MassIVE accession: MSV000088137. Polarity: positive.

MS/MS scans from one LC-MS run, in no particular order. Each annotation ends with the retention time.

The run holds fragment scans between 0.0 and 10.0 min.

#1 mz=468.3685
{"peakList": [[109.1014,0.434,"C8H13+"],[145.1017,0.268,"C11H13+"],[251.1798,0.305,"C19H23+"],[253.1952,0.187,"C19H25+"],[297.2217,0.299],[379.2997,1.000,"C27H39O+ (H11NO4 lost)"],[380.3035,0.337],[397.3104,0.737,"C27H41O2+ (H9NO3 lost)"],[398.3136,0.257],[415.3212,0.537,"C27H43O3+ (2 H2O + NH3 lost)"]]}
Call: Ion C27H50NO5+, likely [M+NH4]+ of C27H46O5; structure open. Elutes at 246 s.

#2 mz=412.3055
{"peakList": [[81.0700,0.105,"C6H9+"],[93.0699,0.094,"C7H9+"],[99.0441,0.101,"C5H7O2+"],[107.0857,0.100,"C8H11+"],[155.0702,0.122,"C8H11O3+"],[323.2368,0.098,"C23H31O+ (H11NO4 lost)"],[341.2475,1.000,"C23H33O2+ (H9NO3 lost)"],[342.2514,0.241],[359.2585,0.325,"C23H35O3+ (2 H2O + NH3 lost)"],[360.2619,0.098]]}
Call: Ion formula C23H42NO5+; adduct and structure open. Class: Steroids and steroid derivatives. Elutes at 240 s.

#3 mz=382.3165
{"peakList": [[57.0704,0.081,"C4H9+"],[59.0496,1.000,"C3H7O+"],[60.0530,0.035],[95.0857,0.035],[115.1119,0.121,"C7H15O+"],[117.0914,0.057,"C6H13O2+"],[123.0419,0.038],[145.0071,0.065],[159.1165,0.029],[173.1540,0.143,"C10H21O2+"]]}
Call: Ion C19H44NO6+, likely [M+NH4]+ of C19H40O6; structure open. Class: Organooxygen compounds. Elutes at 292 s.
Candidates for C19H40O6 [M+NH4]+, with the chance of each: 21% 5,8,11,14-tetramethyl-4,7,10,13,16-pentaoxaicosan-2-ol, CCCCOCC(C)OCC(C)OCC(C)OCC(C)OCC(C)O; 10% CCCCOC(C)COC(C)COC(C)COC(C)COC(C)CO; 6% CC(C)COC(C)COC(C)COC(C)COC(C)COC(C)CO; 63% not listed

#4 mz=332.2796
{"peakList": [[67.0546,0.222,"C5H7+"],[71.0858,0.198,"C5H11+"],[81.0701,0.428,"C6H9+"],[95.0856,0.564,"C7H11+"],[109.1013,0.222,"C8H13+"],[121.1014,0.187,"C9H13+"],[135.1171,0.329,"C10H15+"],[149.0600,0.260],[279.2320,1.000,"C18H31O2+ (2 H2O + NH3 lost)"],[280.2354,0.215]]}
Call: Ion C18H38NO4+, likely [M+NH4]+ of C18H34O4; structure open. Elutes at 287 s.

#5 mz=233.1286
{"peakList": [[150.0917,0.043,"C9H12NO+ (C4H5NO lost)"],[163.0866,0.039,"C9H11N2O+ (C4H6O lost)"],[164.1070,0.033,"C10H14NO+ (C3H3NO lost)"],[168.0661,0.021],[174.0916,0.047,"C11H12NO+ (C2H5NO lost)"],[190.1106,0.027,"C11H14N2O+•"],[191.1184,0.198,"C11H15N2O+ (C2H2O lost)"],[192.1023,0.056,"C11H14NO2+ (C2H3N lost)"],[192.1219,0.022],[233.1286,1.000,"C13H17N2O2+ precursor"]]}
Call: Ion C13H17N2O2+, likely [M+H]+ of C13H16N2O2; structure open. Elutes at 262 s.

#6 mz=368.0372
{"peakList": [[85.0285,0.042,"C4H5O2+"],[95.0856,0.050],[99.0441,0.083,"C5H7O2+"],[107.0857,0.040],[109.0285,0.065,"C6H5O2+"],[115.0327,1.000,"C4H7N2S+"],[132.0116,0.048,"C4H6NO2S+"],[141.0121,0.270,"C5H5N2OS+"],[141.0549,0.086,"C7H9O3+"],[155.0705,0.100,"C8H11O3+"]]}
Call: Ion C14H14N3O5S2+, likely [M+H]+ of C14H13N3O5S2; structure open. Elutes at 248 s.
Candidates for C14H13N3O5S2 [M+H]+, with the chance of each: 24% 5'-Hydroxy meloxicam, Cc1cnc(NC(=O)C2=C(O)c3c(O)cccc3S(=O)(=O)N2C)s1; 6% Cc1cnc(NC(=O)C2=C(O)c3cc(O)ccc3S(=O)(=O)N2C)s1 (in silico); 3% Cc1cnc(NC(=O)C2C(=O)c3ccc(O)cc3S(=O)(=O)N2C)s1 (in silico); 67% not listed

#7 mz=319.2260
{"peakList": [[69.0703,0.107,"C5H9+"],[81.0701,0.157,"C6H9+"],[91.8890,0.087],[95.0855,0.226,"C7H11+"],[109.1014,0.101,"C8H13+"],[121.1014,0.165,"C9H13+"],[135.1171,0.113,"C10H15+"],[137.0601,1.000,"C8H9O2+"],[191.1798,0.197,"C14H23+"],[319.2245,0.246,"C20H31O3+ precursor"]]}
Call: Ion formula C20H31O3+; adduct and structure open. Elutes at 271 s.

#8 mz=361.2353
{"peakList": [[69.0702,0.058,"C5H9+"],[90.9768,0.067],[93.0699,0.050,"C7H9+"],[97.0650,0.064,"C6H9O+"],[99.0441,0.072,"C5H7O2+"],[111.0807,0.050,"C7H11O+"],[121.1014,0.050,"C9H13+"],[139.0370,0.382,"C5H8NaO3+"],[343.2244,0.099,"C20H32NaO3+ (H2O lost)"],[361.2350,1.000,"C20H34NaO4+ precursor"]]}
Call: Ion C20H34NaO4+, likely [M+Na]+ of C20H34O4; structure open. Elutes at 272 s.

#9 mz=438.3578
{"peakList": [[62.0605,0.142,"C2H8NO+"],[69.0702,0.117,"C5H9+"],[89.0598,0.152],[95.0856,0.148,"C7H11+"],[109.1013,0.149,"C8H13+"],[121.1014,0.117,"C9H13+"],[135.1172,0.117,"C10H15+"],[149.0964,0.119,"C10H13O+"],[180.1022,0.122,"C10H14NO2+"],[299.2582,1.000,"C18H35O3+"]]}
Call: Ion formula probably C26H48NO4+. Elutes at 295 s.

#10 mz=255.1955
{"peakList": [[57.0703,0.229,"C4H9+"],[83.0857,0.257,"C6H11+"],[89.0597,0.266],[95.0856,0.486,"C7H11+"],[107.0857,1.000,"C8H11+"],[109.1013,0.544,"C8H13+"],[121.1016,0.313,"C9H13+"],[123.0807,0.266,"C8H11O+"],[153.0911,0.291,"C9H13O2+"],[181.0860,0.490]]}
Call: Ion C15H27O3+, likely [M+H]+ of C15H26O3; structure open. Elutes at 277 s.

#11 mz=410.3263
{"peakList": [[81.0701,0.209,"C6H9+"],[95.0856,0.290,"C7H11+"],[99.0440,0.422,"C5H7O2+"],[107.0857,0.175,"C8H11+"],[109.1014,0.233,"C8H13+"],[133.1016,0.240,"C10H13+"],[141.0550,0.226,"C7H9O3+"],[155.0705,0.381,"C8H11O3+"],[357.2786,1.000,"C24H37O2+ (2 H2O + NH3 lost)"],[358.2826,0.361]]}
Call: Ion formula C24H44NO4+; adduct and structure open. Elutes at 259 s.

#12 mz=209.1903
{"peakList": [[57.0704,0.172,"C4H9+"],[83.0857,0.221,"C6H11+"],[95.0856,0.364,"C7H11+"],[105.0336,0.277],[109.1014,0.179,"C8H13+"],[125.0964,0.381,"C8H13O+ (C6H12 lost)"],[135.1171,0.370,"C10H15+ (C4H10O lost)"],[149.0600,0.487],[153.1276,0.692,"C10H17O+ (C4H8 lost)"],[209.1903,1.000,"C14H25O+ precursor"]]}
Call: Ion formula C14H25O+; adduct and structure open. Elutes at 279 s.
Candidates for C14H26O2 [M+H-H2O]+, with the chance of each: 30% 2,4,7,9-Tetramethyl-5-decyne-4,7-diol, CC(C)CC(C)(O)C#CC(C)(O)CC(C)C; 70% not listed
